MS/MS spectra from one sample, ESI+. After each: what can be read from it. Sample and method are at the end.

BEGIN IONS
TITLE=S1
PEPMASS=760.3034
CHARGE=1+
167.0701 20 C9H11O3+
173.0597 19 C11H9O2+
190.0624 5
203.0705 4 C12H11O3+
205.0858 100 C12H13O3+
217.0858 20 C13H13O3+
235.0963 27 C13H15O4+
247.0963 7 C14H15O4+
265.1069 39 C14H17O5+
330.1093 6
351.1219 5 C21H19O5+
371.1506 5
383.1491 13 C22H23O6+
401.1607 13 C22H25O7+
END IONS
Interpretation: [M+NH4]+ of Eleutheroside E (C34H46O18); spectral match. COc1cc(C2OCC3C(c4cc(OC)c(OC5OC(CO)C(O)C(O)C5O)c(OC)c4)OCC23)cc(OC)c1OC1OC(CO)C(O)C(O)C1O Regioisomers cannot be ruled out by MS2. (Lignans, neolignans and related compounds > Lignan glycosides). RT = 4.0 min

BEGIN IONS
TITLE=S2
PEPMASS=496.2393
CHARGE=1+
69.0342 9 C4H5O+
81.0704 9 C6H9+
87.0445 16 C4H7O2+
95.0859 9 C7H11+
97.0288 24 C5H5O2+
115.0392 56 C5H7O3+
121.1013 92 C9H13+
123.1170 47 C9H15+
133.0496 52 C5H9O4+
139.1118 14 C9H15O+
149.0961 20 C10H13O+
167.1066 100 C10H15O2+
185.1172 19 C10H17O3+
299.1490 25 C15H23O6+
END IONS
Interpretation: Ion C21H38NO12+, likely [M+NH4]+ of C21H34O12; structure open. Confidence 0.98. RT = 4.3 min

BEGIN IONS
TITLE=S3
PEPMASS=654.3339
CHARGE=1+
97.0289 20 C5H5O2+
115.0392 51 C5H7O3+
133.0497 54 C5H9O4+
133.1012 19 C10H13+
147.0654 16 C6H11O4+
147.1169 18 C11H15+
173.1326 19 C13H17+
175.1482 100 C13H19+
187.1486 21 C14H19+
193.1587 35 C13H21O+
271.1693 43 C18H23O2+
289.1794 79 C18H25O3+
307.1905 84 C18H27O4+
325.2007 21 C18H29O5+
END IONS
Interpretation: Ion C29H52NO15+, likely [M+NH4]+ of C29H48O15; structure open. Confidence 0.97. RT = 3.9 min

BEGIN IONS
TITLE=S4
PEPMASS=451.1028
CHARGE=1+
179.9561 4
287.0547 72 C15H11O6+
313.0347 5 C16H9O7+
331.0448 5 C16H11O8+
388.8125 4
391.0839 14
433.0916 45 C24H17O8+
451.1027 100 precursor
END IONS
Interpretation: Ion C24H19O9+, likely [M+H]+ of C24H18O9; structure open. Confidence 0.95. RT = 4.2 min.
Chance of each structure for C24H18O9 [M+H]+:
  O=C(O)CC(c1cccc(O)c1)c1c(O)cc(O)c2c(=O)cc(-c3ccc(O)c(O)c3)oc12 (in silico): 10%
  O=C(O)CC(c1cccc(O)c1)c1c(O)cc(O)c2c(=O)c(O)c(-c3cccc(O)c3)oc12 (in silico): 6%
  other: 84%

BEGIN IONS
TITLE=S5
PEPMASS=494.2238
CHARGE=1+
69.0341 8 C4H5O+
85.0291 10 C4H5O2+
87.0447 17 C4H7O2+
97.0287 19 C5H5O2+
115.0392 49 C5H7O3+
133.0496 47 C5H9O4+
150.0763 11 C5H12NO4+
165.0910 100 C10H13O2+
183.1016 57 C10H15O3+
193.0861 9 C11H13O3+
207.1016 46 C12H15O3+
249.1128 12 C14H17O4+
261.1114 16 C15H17O4+
279.1223 15
END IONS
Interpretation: C21H36NO12+ fits the precursor and fragments; [M+NH4]+ of C21H32O12. Structure not assigned. RT = 4.0 min

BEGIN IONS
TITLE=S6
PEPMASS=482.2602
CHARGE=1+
61.9967 6
69.0342 14 C4H5O+
85.0291 14 C4H5O2+
87.0445 26 C4H7O2+
93.0703 30 C7H9+
95.0858 14 C7H11+
97.0291 40 C5H5O2+
107.0857 53 C8H11+
115.0391 82 C5H7O3+
133.0495 100 C5H9O4+
135.1167 79 C10H15+
153.1271 23 C10H17O+
171.1379 17 C10H19O2+
220.7861 7
END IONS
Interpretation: Ion C21H40NO11+, likely [M+NH4]+ of C21H36O11; structure open. Likely class: Prenol lipids. Confidence 0.94. RT = 4.1 min

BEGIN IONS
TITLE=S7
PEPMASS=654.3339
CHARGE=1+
85.0288 21 C4H5O2+
87.0445 18 C4H7O2+
115.0392 63 C5H7O3+
133.0496 74 C5H9O4+
147.1170 20 C11H15+
173.1321 18 C13H17+
175.1481 93 C13H19+
187.1481 22 C14H19+
193.1585 33 C13H21O+
253.1590 26 C18H21O+
271.1689 59 C18H23O2+
289.1796 98 C18H25O3+
307.1900 100 C18H27O4+
325.2000 25 C18H29O5+
END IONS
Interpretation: Ion C29H52NO15+, likely [M+NH4]+ of C29H48O15; structure open. Confidence 0.97. RT = 4.0 min

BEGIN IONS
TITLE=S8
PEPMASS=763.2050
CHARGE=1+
85.0289 1
99.8540 1
157.1931 1
206.0388 1
255.8853 1
308.0282 2
309.0375 3
331.0995 23 C12H20NaO9+
356.7145 1
477.1578 100 C18H30NaO13+
601.6879 1
617.1458 3
747.1859 2
763.2053 58 precursor
END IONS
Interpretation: [M+Na]+ of C33H40O19: Clitorin, CC1OC(OCC2OC(Oc3c(-c4ccc(O)cc4)oc4cc(O)cc(O)c4c3=O)C(OC3OC(C)C(O)C(O)C3O)C(O)C2O)C(O)C(O)C1O, or an isomer much like it. Likely class: Flavonoids. Confidence 0.97. RT = 4.2 min.
Chance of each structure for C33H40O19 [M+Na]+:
  Clitorin, CC1OC(OCC2OC(Oc3c(-c4ccc(O)cc4)oc4cc(O)cc(O)c4c3=O)C(OC3OC(C)C(O)C(O)C3O)C(O)C2O)C(O)C(O)C1O: 22%
  CC1OC(OCC2OC(Oc3c(-c4ccc(O)cc4)oc4cc(O)cc(O)c4c3=O)C(O)C(OC3OC(C)C(O)C(O)C3O)C2O)C(O)C(O)C1O: 9%
  other: 69%

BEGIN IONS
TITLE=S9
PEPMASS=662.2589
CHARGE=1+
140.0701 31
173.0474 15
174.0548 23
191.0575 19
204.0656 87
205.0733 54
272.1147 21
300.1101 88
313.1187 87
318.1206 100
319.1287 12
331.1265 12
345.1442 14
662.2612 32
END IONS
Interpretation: Not annotated. RT = 4.5 min

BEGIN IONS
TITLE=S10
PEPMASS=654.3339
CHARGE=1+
85.0289 25 C4H5O2+
87.0445 23 C4H7O2+
97.0287 32 C5H5O2+
115.0393 77 C5H7O3+
133.0495 56 C5H9O4+
173.1324 23 C13H17+
175.1483 95 C13H19+
187.1486 32 C14H19+
193.1586 36 C13H21O+
241.1578 18 C17H21O+
253.1593 30 C18H21O+
271.1692 85 C18H23O2+
289.1796 100 C18H25O3+
307.1908 99 C18H27O4+
END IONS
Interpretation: Ion C29H52NO15+, likely [M+NH4]+ of C29H48O15; structure open. Confidence 0.97. RT = 4.0 min

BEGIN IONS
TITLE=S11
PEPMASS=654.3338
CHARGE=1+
85.0289 22 C4H5O2+
97.0289 36 C5H5O2+
115.0391 70 C5H7O3+
133.0496 64 C5H9O4+
173.1324 22 C13H17+
175.1480 77 C13H19+
187.1472 26 C14H19+
193.1590 23 C13H21O+
241.1589 18 C17H21O+
253.1584 33 C18H21O+
271.1690 76 C18H23O2+
289.1797 94 C18H25O3+
307.1898 100 C18H27O4+
325.1993 25
END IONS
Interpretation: Ion C29H52NO15+, likely [M+NH4]+ of C29H48O15; structure open. Confidence 0.96. RT = 4.0 min

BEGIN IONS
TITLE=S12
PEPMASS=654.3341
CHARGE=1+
87.0447 18 C4H7O2+
97.0288 27 C5H5O2+
115.0393 70 C5H7O3+
133.0496 71 C5H9O4+
147.1171 21 C11H15+
173.1324 25 C13H17+
175.1481 75 C13H19+
187.1484 29 C14H19+
193.1588 25 C13H21O+
253.1587 19 C18H21O+
271.1693 54 C18H23O2+
289.1798 92 C18H25O3+
307.1902 100 C18H27O4+
325.1993 21
END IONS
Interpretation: Ion C29H52NO15+, likely [M+NH4]+ of C29H48O15; structure open. Confidence 0.97. RT = 3.9 min

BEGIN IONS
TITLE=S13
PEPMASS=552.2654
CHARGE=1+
83.0860 21 C6H11+
87.0445 21 C4H7O2+
97.0288 23 C5H5O2+
107.0858 65 C8H11+
109.1015 39 C8H13+
115.0392 34 C5H7O3+
125.0962 100 C8H13O+
133.0495 33 C5H9O4+
163.1115 21 C11H15O+
165.0909 21 C10H13O2+
181.1221 63 C11H17O2+
205.1222 27 C13H17O2+
207.1379 63 C13H19O2+
223.1327 39 C13H19O3+
END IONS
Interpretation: Ion C24H42NO13+, likely [M+NH4]+ of C24H38O13; structure open. Confidence 1.00. RT = 4.4 min

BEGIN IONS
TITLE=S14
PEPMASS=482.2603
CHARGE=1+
69.0343 2
85.0291 2
87.0446 5 C4H7O2+
93.0702 1
97.0287 5 C5H5O2+
115.0392 22 C5H7O3+
133.0495 22 C5H9O4+
135.1167 6 C10H15+
145.0497 2
153.1273 100 C10H17O+
259.0790 2
277.0924 2
288.1685 2
295.1016 3
END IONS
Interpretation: Ion C21H40NO11+, likely [M+NH4]+ of C21H36O11; structure open. Confidence 0.96. RT = 4.6 min.
Chance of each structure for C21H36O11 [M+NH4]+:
  C=CC1(C)CCC(C(C)(C)OC2OC(COC3OCC(O)(CO)C3O)C(O)C(O)C2O)O1: 13%
  CC1(C)C2CCC(O)(COC3OC(COC4OCC(O)(CO)C4O)C(O)C(O)C3O)C1C2: 4%
  CC1(C)OC2(C)CCC1CC2OC1OC(COC2OCC(O)(CO)C2O)C(O)C(O)C1O: 4%
  Linalool oxide D 3-[apiosyl-(1->6)-glucoside], C=CC1(C)CCC(OC2OC(COC3OCC(O)(CO)C3O)C(O)C(O)C2O)C(C)(C)O1: 4%
  other: 75%

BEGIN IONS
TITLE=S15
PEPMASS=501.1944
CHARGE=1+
207.0991 16 C10H16NaO3+
229.0681 1
317.0842 84 C11H18NaO9+
335.0946 1
455.1235 1
501.1922 100 precursor
END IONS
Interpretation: Ion C21H34NaO12+, likely [M+Na]+ of C21H34O12; structure open. Confidence 0.99. RT = 4.3 min.
Chance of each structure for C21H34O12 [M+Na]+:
  CC(C)(O)C1CC=C(C(=O)OC2OC(COC3OCC(O)C(O)C3O)C(O)C(O)C2O)CC1: 16%
  other: 84%

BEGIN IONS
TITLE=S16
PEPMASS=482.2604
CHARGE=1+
71.0498 2
87.0447 7 C4H7O2+
93.0707 2
97.0291 9 C5H5O2+
107.0860 2
115.0391 22 C5H7O3+
133.0495 26 C5H9O4+
135.1168 10 C10H15+
153.1273 100 C10H17O+
221.1759 2
294.2946 2
295.1028 2
336.3658 3
441.1431 4
END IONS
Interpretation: Ion C21H40NO11+, likely [M+NH4]+ of C21H36O11; structure open. Confidence 0.96. RT = 4.5 min.
Chance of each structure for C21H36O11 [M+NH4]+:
  C=CC1(C)CCC(C(C)(C)OC2OC(COC3OCC(O)(CO)C3O)C(O)C(O)C2O)O1: 13%
  CC1(C)C2CCC(O)(COC3OC(COC4OCC(O)(CO)C4O)C(O)C(O)C3O)C1C2: 4%
  CC1(C)OC2(C)CCC1CC2OC1OC(COC2OCC(O)(CO)C2O)C(O)C(O)C1O: 4%
  Linalool oxide D 3-[apiosyl-(1->6)-glucoside], C=CC1(C)CCC(OC2OC(COC3OCC(O)(CO)C3O)C(O)C(O)C2O)C(C)(C)O1: 4%
  other: 75%

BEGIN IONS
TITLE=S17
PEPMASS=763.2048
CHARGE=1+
85.0287 2
308.0276 2
309.0373 2
331.0996 23 C12H20NaO9+
477.1579 100 C18H30NaO13+
617.1467 2
763.2049 50 precursor
END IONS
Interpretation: [M+Na]+ of C33H40O19: Clitorin, CC1OC(OCC2OC(Oc3c(-c4ccc(O)cc4)oc4cc(O)cc(O)c4c3=O)C(OC3OC(C)C(O)C(O)C3O)C(O)C2O)C(O)C(O)C1O, or an isomer much like it. Likely class: Flavonoids. Confidence 0.97. RT = 4.2 min.
Chance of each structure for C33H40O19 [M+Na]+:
  Clitorin, CC1OC(OCC2OC(Oc3c(-c4ccc(O)cc4)oc4cc(O)cc(O)c4c3=O)C(OC3OC(C)C(O)C(O)C3O)C(O)C2O)C(O)C(O)C1O: 22%
  CC1OC(OCC2OC(Oc3c(-c4ccc(O)cc4)oc4cc(O)cc(O)c4c3=O)C(O)C(OC3OC(C)C(O)C(O)C3O)C2O)C(O)C(O)C1O: 9%
  other: 69%

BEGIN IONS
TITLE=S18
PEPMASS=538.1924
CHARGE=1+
133.0498 3
134.0601 4
152.0706 30 C8H10NO2+
153.0548 9 C8H9O3+
170.0811 44 C8H12NO3+
175.0391 11 C10H7O3+
191.1430 5 C13H19O+
201.0543 3
207.0651 100 C11H11O4+
332.1323 9
351.1069 9 C17H19O8+
369.1179 3
520.1806 19 C25H30NO11+
538.1917 30 precursor
END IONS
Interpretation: Composition C25H32NO12+; not identified further. Confidence 0.99. RT = 3.9 min

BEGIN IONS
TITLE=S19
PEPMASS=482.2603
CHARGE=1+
69.0342 3
71.0499 3
81.0704 3
85.0291 3
87.0445 7 C4H7O2+
93.0702 2
97.0288 8 C5H5O2+
115.0392 28 C5H7O3+
133.0496 27 C5H9O4+
135.1171 13 C10H15+
153.1274 100 C10H17O+
295.1034 2
441.1424 6
459.1548 3
END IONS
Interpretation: Ion C21H40NO11+, likely [M+NH4]+ of C21H36O11; structure open. Confidence 0.97. RT = 4.5 min.
Chance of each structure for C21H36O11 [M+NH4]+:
  C=CC1(C)CCC(C(C)(C)OC2OC(COC3OCC(O)(CO)C3O)C(O)C(O)C2O)O1: 13%
  CC1(C)C2CCC(O)(COC3OC(COC4OCC(O)(CO)C4O)C(O)C(O)C3O)C1C2: 4%
  CC1(C)OC2(C)CCC1CC2OC1OC(COC2OCC(O)(CO)C2O)C(O)C(O)C1O: 4%
  Linalool oxide D 3-[apiosyl-(1->6)-glucoside], C=CC1(C)CCC(OC2OC(COC3OCC(O)(CO)C3O)C(O)C(O)C2O)C(C)(C)O1: 4%
  other: 75%

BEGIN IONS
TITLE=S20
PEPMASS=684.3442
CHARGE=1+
69.0341 2
85.0291 2
87.0445 6 C4H7O2+
95.0861 2
97.0288 5 C5H5O2+
105.0702 1
115.0392 16 C5H7O3+
119.0857 8 C9H11+
133.0496 17 C5H9O4+
133.1012 7 C10H13+
145.0498 3
175.1481 100 C13H19+
193.1587 13 C13H21O+
259.0809 1
END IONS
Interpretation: Ion C30H54NO16+, likely [M+NH4]+ of C30H50O16; structure open. Likely class: Fatty Acyls. Confidence 0.99. RT = 4.3 min

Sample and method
Source: Pereskia grandifolia
Acquired on: Orbitrap Fusion
Material: leaf
Setting: botanical garden, adult live plants
Project: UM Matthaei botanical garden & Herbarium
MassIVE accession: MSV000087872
